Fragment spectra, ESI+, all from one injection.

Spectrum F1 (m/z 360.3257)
{"peakList": [[57.0702,83,"C4H9+"],[71.0855,71,"C5H11+"],[85.1012,35],[95.0855,44,"C7H11+"],[105.0698,999,"C8H9+"],[106.0731,45],[122.0963,808,"C8H12N+"],[123.0997,41],[360.3256,819,"C24H42NO+ precursor"]]}
What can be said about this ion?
C24H42NO+; most likely C24H41NO as [M+H]+. No structure assigned. Class: Fatty Acyls. tR 8.9 min.
Candidates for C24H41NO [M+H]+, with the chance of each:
- 0.30 C16 0 N-Acyl 2-phenylethylamine, CCCCCCCCCCCCCCCC(=O)NCCc1ccccc1
- 0.70 none of these

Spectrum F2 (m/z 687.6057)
{"peakList": [[81.0699,696,"C6H9+"],[93.0699,396,"C7H9+"],[95.0855,998,"C7H11+"],[107.0855,573,"C8H11+"],[109.1012,999,"C8H13+"],[119.0856,326,"C9H11+"],[121.1012,810],[123.1168,525,"C9H15+"],[127.1117,298,"C8H15O+"],[133.1012,376,"C10H13+"],[135.1168,740,"C10H15+"],[147.1168,375,"C11H15+"],[149.1324,605,"C11H17+"],[153.1273,335,"C10H17O+"],[159.1168,226,"C12H15+"],[161.1324,434,"C12H17+"],[163.1480,495,"C12H19+"],[173.1325,248,"C13H17+"],[175.1481,327,"C13H19+"],[177.1638,231,"C13H21+"],[189.1638,339,"C14H21+"],[203.1794,295,"C15H23+"]]}
Best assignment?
Formula only (level 4): C48H78O2, [M+H]+. tR 8.9 min.

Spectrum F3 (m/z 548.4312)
{"peakList": [[67.0543,186,"C5H7+"],[69.0699,178,"C5H9+"],[81.0698,717,"C6H9+"],[83.0855,99,"C6H11+"],[86.0600,503,"C4H8NO+"],[95.0854,786,"C7H11+"],[97.1011,104,"C7H13+"],[104.0705,113,"C4H10NO2+"],[107.0855,151,"C8H11+"],[109.1011,350,"C8H13+"],[113.0596,126,"C6H9O2+"],[121.1011,120],[123.1167,114,"C9H15+"],[125.0960,143,"C8H13O+"],[137.1324,999,"C10H17+"],[165.1273,445,"C11H17O+"],[183.1378,197,"C11H19O2+"],[201.1483,135,"C11H21O3+"],[286.2010,906,"C15H28NO4+"],[309.2783,140,"C20H37O2+"],[445.3668,281,"C29H49O3+"],[548.4303,325,"C33H58NO5+ precursor"]]}
What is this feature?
Best ion formula, uncertain: C33H58NO5+. tR 8.9 min.

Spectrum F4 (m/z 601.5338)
{"peakList": [[81.0699,589,"C6H9+"],[93.0698,236,"C7H9+"],[95.0855,894,"C7H11+"],[107.0854,406,"C8H11+"],[109.1011,742,"C8H13+"],[119.0855,256,"C9H11+"],[121.1011,627],[123.1167,444,"C9H15+"],[127.1116,259,"C8H15O+"],[133.1011,276,"C10H13+"],[135.1167,538,"C10H15+"],[147.1167,292,"C11H15+"],[149.1324,520,"C11H17+"],[159.1167,499,"C12H15+"],[161.1324,354,"C12H17+"],[163.1480,446,"C12H19+"],[173.1324,295,"C13H17+"],[175.1480,305,"C13H19+"],[189.1636,328,"C14H21+"],[203.1793,319,"C15H23+"],[229.1949,336,"C17H25+"],[601.5336,999,"C43H69O+ precursor"]]}
Identity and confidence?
The ion is best explained as C43H69O+. tR 9.0 min.

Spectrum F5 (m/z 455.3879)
{"peakList": [[69.0699,233,"C5H9+"],[83.0855,340,"C6H11+"],[87.0804,224,"C5H11O+"],[95.0855,238,"C7H11+"],[107.0854,228,"C8H11+"],[109.1012,309,"C8H13+"],[119.0855,260,"C9H11+"],[121.1011,230],[123.1167,366,"C9H15+"],[133.1011,246,"C10H13+"],[135.1167,202,"C10H15+"],[145.1011,193,"C11H13+"],[147.1167,168,"C11H15+"],[159.1167,999,"C12H15+"],[167.1429,344,"C11H19O+"],[171.1167,157,"C13H15+"],[229.1949,232,"C17H25+"],[255.2106,653,"C19H27+"],[273.2212,536,"C19H29O+"],[419.3668,312,"C31H47+ (2 H2O lost)"],[437.3773,574,"C31H49O+ (H2O lost)"],[455.3878,502,"C31H51O2+ precursor"]]}
Best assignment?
Ion formula C31H51O2+; adduct and structure open. tR 9.1 min.

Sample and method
Sample origin: Alternaria
MS platform: Q Exactive
This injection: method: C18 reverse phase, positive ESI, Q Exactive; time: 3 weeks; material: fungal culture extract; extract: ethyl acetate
Data set: Chemical and Genetic Fungal Diversity
